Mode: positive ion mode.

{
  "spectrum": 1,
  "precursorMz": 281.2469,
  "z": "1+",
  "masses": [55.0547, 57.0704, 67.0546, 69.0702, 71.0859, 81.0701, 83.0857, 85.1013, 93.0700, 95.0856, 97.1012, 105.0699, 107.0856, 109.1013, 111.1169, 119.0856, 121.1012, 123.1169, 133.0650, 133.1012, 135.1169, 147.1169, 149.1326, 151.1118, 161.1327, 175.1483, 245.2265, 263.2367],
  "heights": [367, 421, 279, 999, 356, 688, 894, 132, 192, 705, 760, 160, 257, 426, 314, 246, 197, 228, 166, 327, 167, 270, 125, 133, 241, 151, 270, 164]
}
Ion formula C18H33O2+; adduct and structure open. Likely class: Fatty Acyls. Observed at 4.0 min.
Peak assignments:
263.2367 C18H31O+ loss of H2O
245.2265 C18H29+ loss of 2 H2O
151.1118 C10H15O+
149.1326 C11H17+
147.1169 C11H15+
135.1169 C10H15+
133.1012 C10H13+
123.1169 C9H15+
121.1012 C9H13+
119.0856 C9H11+
111.1169 C8H15+
109.1013 C8H13+
107.0856 C8H11+
105.0699 C8H9+
97.1012 C7H13+
95.0856 C7H11+
93.0700 C7H9+
85.1013 C6H13+
83.0857 C6H11+
81.0701 C6H9+
71.0859 C5H11+
69.0702 C5H9+
67.0546 C5H7+
57.0704 C4H9+
55.0547 C4H7+

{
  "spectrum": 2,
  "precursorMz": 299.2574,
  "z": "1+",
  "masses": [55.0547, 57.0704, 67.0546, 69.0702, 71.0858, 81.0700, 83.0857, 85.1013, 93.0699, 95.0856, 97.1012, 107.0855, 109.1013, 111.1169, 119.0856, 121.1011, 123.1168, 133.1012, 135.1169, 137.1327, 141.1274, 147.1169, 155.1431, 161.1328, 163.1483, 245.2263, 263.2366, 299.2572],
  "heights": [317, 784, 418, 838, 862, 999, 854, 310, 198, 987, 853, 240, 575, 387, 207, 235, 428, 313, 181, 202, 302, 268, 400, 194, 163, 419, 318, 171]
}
Ion formula C18H35O3+; adduct and structure open. Likely class: Fatty Acyls. Observed at 4.0 min.
Peak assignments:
299.2572 C18H35O3+ precursor
263.2366 C18H31O+ loss of 2 H2O
245.2263 C18H29+ loss of 3 H2O
163.1483 C12H19+
161.1328 C12H17+
155.1431 C10H19O+
147.1169 C11H15+
141.1274 C9H17O+
137.1327 C10H17+
135.1169 C10H15+
133.1012 C10H13+
123.1168 C9H15+
121.1011 C9H13+
119.0856 C9H11+
111.1169 C8H15+
109.1013 C8H13+
107.0855 C8H11+
97.1012 C7H13+
95.0856 C7H11+
93.0699 C7H9+
85.1013 C6H13+
83.0857 C6H11+
81.0700 C6H9+
71.0858 C5H11+
69.0702 C5H9+
67.0546 C5H7+
57.0704 C4H9+
55.0547 C4H7+

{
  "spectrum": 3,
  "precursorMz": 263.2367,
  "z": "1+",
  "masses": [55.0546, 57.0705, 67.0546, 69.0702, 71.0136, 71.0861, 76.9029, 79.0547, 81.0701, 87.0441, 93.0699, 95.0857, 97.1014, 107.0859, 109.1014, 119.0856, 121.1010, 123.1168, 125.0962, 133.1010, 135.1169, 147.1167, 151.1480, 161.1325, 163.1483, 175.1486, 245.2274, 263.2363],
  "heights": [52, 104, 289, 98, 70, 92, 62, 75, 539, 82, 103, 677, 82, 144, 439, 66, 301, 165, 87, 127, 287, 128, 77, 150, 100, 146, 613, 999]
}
Ion formula C18H31O+; adduct and structure open. Likely class: Fatty Acyls. Observed at 4.1 min.
Peak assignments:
263.2363 C18H31O+ precursor
245.2274 C18H29+ loss of H2O
175.1486 C13H19+ loss of C5H12O
163.1483 C12H19+
161.1325 C12H17+
151.1480 C11H19+
147.1167 C11H15+
135.1169 C10H15+
133.1010 C10H13+
125.0962 C8H13O+
123.1168 C9H15+
121.1010 C9H13+
119.0856 C9H11+
109.1014 C8H13+
107.0859 C8H11+
97.1014 C7H13+
95.0857 C7H11+
93.0699 C7H9+
81.0701 C6H9+
79.0547 C6H7+
71.0861 C5H11+
69.0702 C5H9+
67.0546 C5H7+
57.0705 C4H9+
55.0546 C4H7+

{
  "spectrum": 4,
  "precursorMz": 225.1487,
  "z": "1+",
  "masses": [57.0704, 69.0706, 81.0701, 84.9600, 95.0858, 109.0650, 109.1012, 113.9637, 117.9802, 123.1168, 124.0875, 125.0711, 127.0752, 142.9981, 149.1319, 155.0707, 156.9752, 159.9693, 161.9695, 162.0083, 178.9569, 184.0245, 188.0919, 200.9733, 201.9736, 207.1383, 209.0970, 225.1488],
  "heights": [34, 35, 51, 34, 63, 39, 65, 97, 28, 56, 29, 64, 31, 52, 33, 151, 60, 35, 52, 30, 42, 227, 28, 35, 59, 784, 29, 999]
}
Ion formula C13H21O3+; adduct and structure open. Observed at 4.1 min.
Peak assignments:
225.1488 C13H21O3+ precursor
207.1383 C13H19O2+ loss of H2O
155.0707 C8H11O3+ loss of C5H10
149.1319 C11H17+ loss of C2H4O3
123.1168 C9H15+
109.1012 C8H13+
109.0650 C7H9O+
95.0858 C7H11+
81.0701 C6H9+
69.0706 C5H9+
57.0704 C4H9+

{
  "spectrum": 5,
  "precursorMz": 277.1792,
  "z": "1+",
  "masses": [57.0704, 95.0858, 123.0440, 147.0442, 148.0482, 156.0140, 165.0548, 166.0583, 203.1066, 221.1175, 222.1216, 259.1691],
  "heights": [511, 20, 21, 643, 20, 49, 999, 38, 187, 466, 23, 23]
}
Ion formula C17H25O3+; adduct and structure open. Likely class: Cinnamic acids and derivatives. Observed at 4.1 min.
Peak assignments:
221.1175 C13H17O3+ loss of C4H8
203.1066 C13H15O2+ loss of C4H10O
165.0548 C9H9O3+
147.0442 C9H7O2+
57.0704 C4H9+

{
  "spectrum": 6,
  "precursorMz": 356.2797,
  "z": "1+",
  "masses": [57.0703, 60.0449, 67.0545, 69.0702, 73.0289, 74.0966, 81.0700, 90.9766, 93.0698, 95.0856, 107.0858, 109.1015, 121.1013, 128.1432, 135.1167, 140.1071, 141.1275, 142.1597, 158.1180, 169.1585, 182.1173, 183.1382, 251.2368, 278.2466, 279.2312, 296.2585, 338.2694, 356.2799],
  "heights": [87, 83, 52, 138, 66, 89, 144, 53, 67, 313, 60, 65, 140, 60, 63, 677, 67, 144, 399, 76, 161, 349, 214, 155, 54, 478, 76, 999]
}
Ion C20H38NO4+, likely [M+H]+ of C20H37NO4; structure open. Observed at 4.1 min.
Peak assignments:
356.2799 C20H38NO4+ precursor
338.2694 C20H36NO3+ loss of H2O
296.2585 C18H34NO2+ loss of C2H4O2
279.2312 C18H31O2+ loss of C2H7NO2
278.2466 C18H32NO+ loss of C2H6O3
251.2368 C17H31O+
183.1382 C11H19O2+
182.1173 C10H16NO2+
169.1585 C11H21O+
158.1180 C8H16NO2+
142.1597 C9H20N+
141.1275 C9H17O+
140.1071 C8H14NO+
135.1167 C10H15+
128.1432 C8H18N+
121.1013 C9H13+
109.1015 C8H13+
107.0858 C8H11+
95.0856 C7H11+
93.0698 C7H9+
81.0700 C6H9+
74.0966 C4H12N+
73.0289 C3H5O2+
69.0702 C5H9+
67.0545 C5H7+
60.0449 C2H6NO+
57.0703 C4H9+

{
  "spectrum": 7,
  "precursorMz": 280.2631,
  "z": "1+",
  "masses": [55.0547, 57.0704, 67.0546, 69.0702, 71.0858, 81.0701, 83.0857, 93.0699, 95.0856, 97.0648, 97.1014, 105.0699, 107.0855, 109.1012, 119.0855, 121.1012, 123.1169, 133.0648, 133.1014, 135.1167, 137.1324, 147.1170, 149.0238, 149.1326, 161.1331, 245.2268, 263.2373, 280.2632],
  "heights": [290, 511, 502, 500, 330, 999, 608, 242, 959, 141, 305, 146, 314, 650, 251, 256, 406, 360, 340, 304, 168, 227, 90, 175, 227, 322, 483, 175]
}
Ion formula C18H34NO+; adduct and structure open. Likely class: Fatty Acyls. Observed at 4.2 min.
Peak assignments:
280.2632 C18H34NO+ precursor
263.2373 C18H31O+ loss of NH3
245.2268 C18H29+ loss of H2O + NH3
149.1326 C11H17+
147.1170 C11H15+
137.1324 C10H17+
135.1167 C10H15+
133.1014 C10H13+
123.1169 C9H15+
121.1012 C9H13+
119.0855 C9H11+
109.1012 C8H13+
107.0855 C8H11+
105.0699 C8H9+
97.1014 C7H13+
97.0648 C6H9O+
95.0856 C7H11+
93.0699 C7H9+
83.0857 C6H11+
81.0701 C6H9+
71.0858 C5H11+
69.0702 C5H9+
67.0546 C5H7+
57.0704 C4H9+
55.0547 C4H7+

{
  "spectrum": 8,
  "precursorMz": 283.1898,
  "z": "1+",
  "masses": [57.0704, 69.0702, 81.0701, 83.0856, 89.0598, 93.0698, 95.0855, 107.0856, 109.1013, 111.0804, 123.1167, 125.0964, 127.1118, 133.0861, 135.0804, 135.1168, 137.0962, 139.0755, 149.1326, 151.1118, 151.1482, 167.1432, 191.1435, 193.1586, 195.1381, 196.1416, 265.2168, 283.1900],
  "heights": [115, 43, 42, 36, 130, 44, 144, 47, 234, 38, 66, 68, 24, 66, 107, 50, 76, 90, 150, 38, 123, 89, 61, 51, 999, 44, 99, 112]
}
Ion C16H27O4+, likely [M+H]+ of C16H26O4; structure open. Observed at 4.2 min.
Peak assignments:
283.1900 C16H27O4+ precursor
195.1381 C12H19O2+ loss of C4H8O2
193.1586 C13H21O+ loss of C3H6O3
191.1435 C13H19O+ loss of C3H8O3
167.1432 C11H19O+
151.1482 C11H19+
149.1326 C11H17+
139.0755 C8H11O2+
137.0962 C9H13O+
135.1168 C10H15+
135.0804 C9H11O+
125.0964 C8H13O+
123.1167 C9H15+
109.1013 C8H13+
107.0856 C8H11+
95.0855 C7H11+
93.0698 C7H9+
81.0701 C6H9+
69.0702 C5H9+
57.0704 C4H9+

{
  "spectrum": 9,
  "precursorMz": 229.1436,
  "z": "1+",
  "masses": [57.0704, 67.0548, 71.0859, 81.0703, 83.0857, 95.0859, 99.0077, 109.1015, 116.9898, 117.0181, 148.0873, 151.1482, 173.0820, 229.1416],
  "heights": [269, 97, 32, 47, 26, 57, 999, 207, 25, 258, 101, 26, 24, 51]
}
Ion C12H21O4+, likely [M+H]+ of C12H20O4; structure open. Likely class: Fatty Acyls. Observed at 4.2 min.
Chance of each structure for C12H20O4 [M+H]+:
bis(2-methylpropyl) (E)-but-2-enedioate, CC(C)COC(=O)C=CC(=O)OCC(C)C (30%)
Dibutyl maleate, CCCCOC(=O)C=CC(=O)OCCCC (29%)
bis(2-methylpropyl) 2-methylidenepropanedioate, C=C(C(=O)OCC(C)C)C(=O)OCC(C)C (5%)
other (36%)
Peak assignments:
229.1416 C12H21O4+ precursor
148.0873 C10H12O+•
117.0181 C4H5O4+
109.1015 C8H13+
99.0077 C4H3O3+
95.0859 C7H11+
81.0703 C6H9+
67.0548 C5H7+
57.0704 C4H9+

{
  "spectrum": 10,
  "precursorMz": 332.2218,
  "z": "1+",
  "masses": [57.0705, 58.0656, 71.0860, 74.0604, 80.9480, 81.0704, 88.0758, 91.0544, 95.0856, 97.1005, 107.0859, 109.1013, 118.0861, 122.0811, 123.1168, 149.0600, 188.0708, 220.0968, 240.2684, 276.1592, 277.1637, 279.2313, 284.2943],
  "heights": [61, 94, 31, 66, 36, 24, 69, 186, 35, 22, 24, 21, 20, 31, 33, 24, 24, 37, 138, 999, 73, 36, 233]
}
Ion formula C20H30NO3+; adduct and structure open. Observed at 4.2 min.
Peak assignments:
276.1592 C16H22NO3+ loss of C4H8
91.0544 C7H7+
88.0758 C4H10NO+
74.0604 C3H8NO+
58.0656 C3H8N+
57.0705 C4H9+

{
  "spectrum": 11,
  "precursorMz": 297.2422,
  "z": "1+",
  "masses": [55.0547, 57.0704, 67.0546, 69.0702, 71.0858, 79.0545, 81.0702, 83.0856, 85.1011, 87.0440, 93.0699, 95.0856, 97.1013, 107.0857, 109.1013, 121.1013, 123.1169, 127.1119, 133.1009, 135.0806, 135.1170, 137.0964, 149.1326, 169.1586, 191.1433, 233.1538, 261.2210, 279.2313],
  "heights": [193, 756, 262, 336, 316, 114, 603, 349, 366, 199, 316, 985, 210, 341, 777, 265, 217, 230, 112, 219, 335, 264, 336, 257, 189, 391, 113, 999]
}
Ion formula C18H33O3+; adduct and structure open. Observed at 4.3 min.
Peak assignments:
279.2313 C18H31O2+ loss of H2O
261.2210 C18H29O+ loss of 2 H2O
169.1586 C11H21O+
149.1326 C11H17+
137.0964 C9H13O+
135.1170 C10H15+
135.0806 C9H11O+
133.1009 C10H13+
127.1119 C8H15O+
123.1169 C9H15+
121.1013 C9H13+
109.1013 C8H13+
107.0857 C8H11+
97.1013 C7H13+
95.0856 C7H11+
93.0699 C7H9+
87.0440 C4H7O2+
85.1011 C6H13+
83.0856 C6H11+
81.0702 C6H9+
79.0545 C6H7+
71.0858 C5H11+
69.0702 C5H9+
67.0546 C5H7+
57.0704 C4H9+
55.0547 C4H7+

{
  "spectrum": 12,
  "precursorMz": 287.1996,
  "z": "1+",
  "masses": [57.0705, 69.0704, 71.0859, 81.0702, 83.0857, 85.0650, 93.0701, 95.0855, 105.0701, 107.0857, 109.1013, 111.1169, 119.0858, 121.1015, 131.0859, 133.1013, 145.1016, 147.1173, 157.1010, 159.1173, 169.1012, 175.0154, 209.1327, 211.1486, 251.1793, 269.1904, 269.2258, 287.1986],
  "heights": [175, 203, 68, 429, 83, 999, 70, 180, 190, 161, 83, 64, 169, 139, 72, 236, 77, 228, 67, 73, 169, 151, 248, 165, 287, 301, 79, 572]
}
Ion formula C19H27O2+; adduct and structure open. Observed at 4.3 min.
Peak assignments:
287.1986 C19H27O2+ precursor
269.1904 C19H25O+ loss of H2O
251.1793 C19H23+ loss of 2 H2O
211.1486 C16H19+ loss of C3H8O2
209.1327 C16H17+ loss of C3H10O2
169.1012 C13H13+
159.1173 C12H15+
157.1010 C12H13+
147.1173 C11H15+
145.1016 C11H13+
133.1013 C10H13+
131.0859 C10H11+
121.1015 C9H13+
119.0858 C9H11+
111.1169 C8H15+
109.1013 C8H13+
107.0857 C8H11+
105.0701 C8H9+
95.0855 C7H11+
93.0701 C7H9+
85.0650 C5H9O+
83.0857 C6H11+
81.0702 C6H9+
71.0859 C5H11+
69.0704 C5H9+
57.0705 C4H9+

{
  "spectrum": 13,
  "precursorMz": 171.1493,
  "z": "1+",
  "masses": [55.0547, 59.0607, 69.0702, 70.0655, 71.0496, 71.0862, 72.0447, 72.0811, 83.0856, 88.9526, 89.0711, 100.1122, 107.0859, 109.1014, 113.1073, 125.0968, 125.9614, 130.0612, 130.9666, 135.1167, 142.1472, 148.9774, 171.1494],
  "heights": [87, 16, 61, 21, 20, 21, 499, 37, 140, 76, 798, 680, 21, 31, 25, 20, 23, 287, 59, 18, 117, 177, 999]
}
Ion C9H19N2O+, likely [M+H]+ of C9H18N2O; structure open. Observed at 4.3 min.
Peak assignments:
171.1494 C9H19N2O+ precursor
100.1122 C6H14N+ loss of C3H5NO
89.0711 C3H9N2O+ loss of C6H10
83.0856 C6H11+ loss of C3H8N2O
72.0811 C4H10N+ loss of C5H9NO
72.0447 C3H6NO+ loss of C6H13N
69.0702 C5H9+
55.0547 C4H7+

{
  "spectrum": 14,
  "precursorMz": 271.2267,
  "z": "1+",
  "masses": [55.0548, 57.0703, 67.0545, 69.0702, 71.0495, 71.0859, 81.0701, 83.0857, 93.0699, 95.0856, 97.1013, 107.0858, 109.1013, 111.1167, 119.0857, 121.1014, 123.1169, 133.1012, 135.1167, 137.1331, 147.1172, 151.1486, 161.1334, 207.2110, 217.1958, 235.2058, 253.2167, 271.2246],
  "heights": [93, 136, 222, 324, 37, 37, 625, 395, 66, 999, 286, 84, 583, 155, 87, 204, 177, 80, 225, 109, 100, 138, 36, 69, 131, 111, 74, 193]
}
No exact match. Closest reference: 8-hydroxy-8-(3-octyloxiran-2-yl)octanoic acid, CCCCCCCCC1OC1C(O)CCCCCCC(=O)O ([M+H]+ 315.2530), shifted by -44.0262 (-C2H4O). 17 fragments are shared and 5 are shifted. Likely C16H30O3, observed as [M+H]+. The scaffold is a hypothesis. Observed at 4.3 min.
Peak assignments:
271.2246 C16H31O3+ precursor
235.2058 C16H27O+ loss of 2 H2O
217.1958 C16H25+ loss of 3 H2O
137.1331 C10H17+
135.1167 C10H15+
133.1012 C10H13+
123.1169 C9H15+
121.1014 C9H13+
111.1167 C8H15+
109.1013 C8H13+
107.0858 C8H11+
97.1013 C7H13+
95.0856 C7H11+
93.0699 C7H9+
83.0857 C6H11+
81.0701 C6H9+
71.0859 C5H11+
69.0702 C5H9+
67.0545 C5H7+
57.0703 C4H9+
55.0548 C4H7+

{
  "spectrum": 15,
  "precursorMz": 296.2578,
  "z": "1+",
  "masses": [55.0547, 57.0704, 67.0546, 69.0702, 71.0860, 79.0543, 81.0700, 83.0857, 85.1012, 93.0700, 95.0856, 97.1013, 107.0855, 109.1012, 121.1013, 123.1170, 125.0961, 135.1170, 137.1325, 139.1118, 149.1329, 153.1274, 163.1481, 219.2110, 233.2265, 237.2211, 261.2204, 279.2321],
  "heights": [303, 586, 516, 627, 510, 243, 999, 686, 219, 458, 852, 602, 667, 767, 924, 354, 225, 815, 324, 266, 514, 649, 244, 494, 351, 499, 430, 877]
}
Ion formula C18H34NO2+; adduct and structure open. Observed at 4.4 min.
Peak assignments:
279.2321 C18H31O2+ loss of NH3
261.2204 C18H29O+ loss of H2O + NH3
237.2211 C16H29O+ loss of C2H5NO
233.2265 C17H29+ loss of CH5NO2
219.2110 C16H27+ loss of C2H7NO2
163.1481 C12H19+
153.1274 C10H17O+
149.1329 C11H17+
139.1118 C9H15O+
137.1325 C10H17+
135.1170 C10H15+
125.0961 C8H13O+
123.1170 C9H15+
121.1013 C9H13+
109.1012 C8H13+
107.0855 C8H11+
97.1013 C7H13+
95.0856 C7H11+
93.0700 C7H9+
85.1012 C6H13+
83.0857 C6H11+
81.0700 C6H9+
79.0543 C6H7+
71.0860 C5H11+
69.0702 C5H9+
67.0546 C5H7+
57.0704 C4H9+
55.0547 C4H7+

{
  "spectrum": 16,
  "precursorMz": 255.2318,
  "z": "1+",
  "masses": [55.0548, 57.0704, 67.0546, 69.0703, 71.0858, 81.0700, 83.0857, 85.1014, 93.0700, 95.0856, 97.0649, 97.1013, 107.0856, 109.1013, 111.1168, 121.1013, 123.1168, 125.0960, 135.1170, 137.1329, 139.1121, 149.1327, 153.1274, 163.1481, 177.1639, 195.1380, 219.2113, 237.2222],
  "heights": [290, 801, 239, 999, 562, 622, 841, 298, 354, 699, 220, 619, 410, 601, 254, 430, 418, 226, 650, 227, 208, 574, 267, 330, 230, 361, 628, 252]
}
Ion formula C16H31O2+; adduct and structure open. Likely class: Fatty Acyls. Observed at 4.4 min.
Peak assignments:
237.2222 C16H29O+ loss of H2O
219.2113 C16H27+ loss of 2 H2O
177.1639 C13H21+ loss of C3H10O2
153.1274 C10H17O+
139.1121 C9H15O+
137.1329 C10H17+
135.1170 C10H15+
125.0960 C8H13O+
123.1168 C9H15+
121.1013 C9H13+
111.1168 C8H15+
109.1013 C8H13+
107.0856 C8H11+
97.1013 C7H13+
97.0649 C6H9O+
95.0856 C7H11+
93.0700 C7H9+
85.1014 C6H13+
83.0857 C6H11+
81.0700 C6H9+
71.0858 C5H11+
69.0703 C5H9+
67.0546 C5H7+
57.0704 C4H9+
55.0548 C4H7+

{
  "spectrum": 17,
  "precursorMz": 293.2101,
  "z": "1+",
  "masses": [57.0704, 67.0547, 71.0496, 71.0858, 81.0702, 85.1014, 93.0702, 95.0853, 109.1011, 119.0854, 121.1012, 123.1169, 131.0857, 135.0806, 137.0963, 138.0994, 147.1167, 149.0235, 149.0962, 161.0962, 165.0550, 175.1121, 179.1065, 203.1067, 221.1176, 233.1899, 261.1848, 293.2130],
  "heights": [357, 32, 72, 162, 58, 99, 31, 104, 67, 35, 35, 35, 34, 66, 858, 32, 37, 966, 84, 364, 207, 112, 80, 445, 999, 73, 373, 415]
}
Best ion formula, uncertain: C18H29O3+. Observed at 4.4 min.
Peak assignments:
293.2130 C18H29O3+ precursor
261.1848 C17H25O2+ loss of CH4O
233.1899 C16H25O+ loss of C2H4O2
221.1176 C13H17O3+ loss of C5H12
179.1065 C11H15O2+
175.1121 C12H15O+
165.0550 C9H9O3+
161.0962 C11H13O+
149.0962 C10H13O+
137.0963 C9H13O+
135.0806 C9H11O+
109.1011 C8H13+
95.0853 C7H11+
85.1014 C6H13+
81.0702 C6H9+
71.0858 C5H11+
71.0496 C4H7O+
57.0704 C4H9+

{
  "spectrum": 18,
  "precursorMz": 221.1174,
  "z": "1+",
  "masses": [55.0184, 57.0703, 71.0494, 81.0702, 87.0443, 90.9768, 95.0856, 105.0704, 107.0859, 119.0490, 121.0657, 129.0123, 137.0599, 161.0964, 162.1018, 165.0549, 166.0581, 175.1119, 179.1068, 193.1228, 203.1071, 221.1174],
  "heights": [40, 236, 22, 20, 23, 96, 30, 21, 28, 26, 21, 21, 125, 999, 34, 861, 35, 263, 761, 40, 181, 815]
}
Ion formula C13H17O3+; adduct and structure open. Observed at 4.4 min.
Peak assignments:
221.1174 C13H17O3+ precursor
203.1071 C13H15O2+ loss of H2O
193.1228 C12H17O2+ loss of CO
179.1068 C11H15O2+ loss of C2H2O
175.1119 C12H15O+ loss of CH2O2
165.0549 C9H9O3+ loss of C4H8
161.0964 C11H13O+ loss of C2H4O2
137.0599 C8H9O2+ loss of C5H8O
57.0703 C4H9+
55.0184 C3H3O+

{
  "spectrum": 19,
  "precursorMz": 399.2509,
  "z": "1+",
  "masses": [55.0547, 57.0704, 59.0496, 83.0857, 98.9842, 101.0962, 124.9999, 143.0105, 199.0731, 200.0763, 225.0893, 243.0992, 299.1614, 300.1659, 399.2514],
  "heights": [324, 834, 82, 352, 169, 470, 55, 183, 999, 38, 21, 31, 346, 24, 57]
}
Tri(butoxyethyl)phosphate, CCCCOCCOP(=O)(OCCOCCCC)OCCOCCCC; C18H39O7P, [M+H]+. No standard was run. Likely class: Organic phosphoric acids and derivatives. Observed at 4.5 min.
Chance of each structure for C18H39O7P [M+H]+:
Tri(butoxyethyl)phosphate, CCCCOCCOP(=O)(OCCOCCCC)OCCOCCCC (97%)
other (3%)
Peak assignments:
399.2514 C18H40O7P+ precursor
299.1614 C12H28O6P+
199.0731 C6H16O5P+
143.0105 C2H8O5P+
124.9999 C2H6O4P+
101.0962 C6H13O+
98.9842 H4O4P+
83.0857 C6H11+
59.0496 C3H7O+
57.0704 C4H9+
55.0547 C4H7+

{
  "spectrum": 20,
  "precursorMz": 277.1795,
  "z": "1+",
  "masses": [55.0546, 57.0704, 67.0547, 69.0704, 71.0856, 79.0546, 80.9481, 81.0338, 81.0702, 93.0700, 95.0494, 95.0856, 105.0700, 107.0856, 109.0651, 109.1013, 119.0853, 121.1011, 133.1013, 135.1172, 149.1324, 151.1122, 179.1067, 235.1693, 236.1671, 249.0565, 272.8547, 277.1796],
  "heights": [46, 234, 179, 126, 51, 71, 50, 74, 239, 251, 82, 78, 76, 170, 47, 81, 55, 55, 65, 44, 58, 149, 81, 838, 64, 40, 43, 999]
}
Ion formula C17H25O3+; adduct and structure open. Observed at 4.5 min.
Peak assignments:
277.1796 C17H25O3+ precursor
235.1693 C15H23O2+ loss of C2H2O
179.1067 C11H15O2+ loss of C6H10O
151.1122 C10H15O+
149.1324 C11H17+
135.1172 C10H15+
133.1013 C10H13+
121.1011 C9H13+
119.0853 C9H11+
109.1013 C8H13+
109.0651 C7H9O+
107.0856 C8H11+
105.0700 C8H9+
95.0856 C7H11+
95.0494 C6H7O+
93.0700 C7H9+
81.0702 C6H9+
81.0338 C5H5O+
79.0546 C6H7+
71.0856 C5H11+
69.0704 C5H9+
67.0547 C5H7+
57.0704 C4H9+
55.0546 C4H7+

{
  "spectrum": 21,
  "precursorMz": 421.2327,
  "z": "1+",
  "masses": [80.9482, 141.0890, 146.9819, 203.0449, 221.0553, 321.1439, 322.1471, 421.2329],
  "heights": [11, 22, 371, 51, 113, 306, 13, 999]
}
Ion C18H39NaO7P+, likely [M+Na]+ of C18H39O7P; structure open. Likely class: Organic phosphoric acids and derivatives. Observed at 4.5 min.
Chance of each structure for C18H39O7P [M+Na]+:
Tri(butoxyethyl)phosphate, CCCCOCCOP(=O)(OCCOCCCC)OCCOCCCC (17%)
other (83%)
Peak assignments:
421.2329 C18H39NaO7P+ precursor
321.1439 C12H27NaO6P+
221.0553 C6H15NaO5P+
203.0449 C6H13NaO4P+
146.9819 C2H5NaO4P+
141.0890 C6H14NaO2+

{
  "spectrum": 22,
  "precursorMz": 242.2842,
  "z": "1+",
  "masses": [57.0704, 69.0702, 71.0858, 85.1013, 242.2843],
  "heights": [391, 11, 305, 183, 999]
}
Ion formula C16H36N+; adduct and structure open. Likely class: Organonitrogen compounds. Observed at 4.6 min.
Peak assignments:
242.2843 C16H36N+ precursor
85.1013 C6H13+
71.0858 C5H11+
57.0704 C4H9+

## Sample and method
Source given for the study: environmental samples
Instrument: Q Exactive
Preparation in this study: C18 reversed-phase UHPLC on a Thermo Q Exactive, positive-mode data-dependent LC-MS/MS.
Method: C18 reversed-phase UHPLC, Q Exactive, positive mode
Title: EMP 500 Metabolomics
